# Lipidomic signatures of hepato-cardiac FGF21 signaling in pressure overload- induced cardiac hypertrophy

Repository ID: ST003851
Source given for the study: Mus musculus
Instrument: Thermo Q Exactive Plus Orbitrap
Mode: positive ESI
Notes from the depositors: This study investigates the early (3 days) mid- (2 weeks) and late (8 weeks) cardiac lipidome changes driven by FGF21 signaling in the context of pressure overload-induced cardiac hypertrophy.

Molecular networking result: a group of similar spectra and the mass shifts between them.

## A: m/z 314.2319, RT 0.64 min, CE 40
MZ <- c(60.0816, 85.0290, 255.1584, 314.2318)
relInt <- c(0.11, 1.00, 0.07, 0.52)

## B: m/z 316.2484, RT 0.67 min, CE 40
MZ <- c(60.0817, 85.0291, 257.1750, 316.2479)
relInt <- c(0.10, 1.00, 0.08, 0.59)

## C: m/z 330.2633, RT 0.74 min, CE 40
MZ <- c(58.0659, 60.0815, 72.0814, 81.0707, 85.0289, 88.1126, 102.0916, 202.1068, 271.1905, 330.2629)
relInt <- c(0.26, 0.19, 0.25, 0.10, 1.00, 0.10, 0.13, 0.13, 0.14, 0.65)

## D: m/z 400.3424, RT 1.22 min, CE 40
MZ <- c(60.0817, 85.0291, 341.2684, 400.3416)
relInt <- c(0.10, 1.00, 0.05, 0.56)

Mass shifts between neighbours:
B vs A: delta m/z 2.0165, +H2
D vs B: delta m/z 84.0940, +C6H12
C vs B: delta m/z 14.0149, +CH2

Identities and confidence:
B: Marker ions: 85.0291 acylcarnitine marker, 60.0817 protonated trimethylamine. [M+H]+ of CAR 10:0, C17H33NO4; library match, given at the level the spectrum supports. Compound class: acylcarnitine.
A: C17H32NO4, seen as [M]+: CAR 10:1. (acylcarnitine)
D: Marker ions: 85.0291 acylcarnitine marker, 60.0817 protonated trimethylamine. CAR 16:0, C23H46NO4, [M]+ (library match).
C: Main product ions: 271.1905 C15H27O4+, 102.0916 C5H12NO+, 85.0289 C4H5O2+, 72.0814 C4H10N+, 60.0815 C3H10N+, 58.0659 C3H8N+. [M+H]+ of CAR 11:0, C18H35NO4 (rule-based lipid annotation).
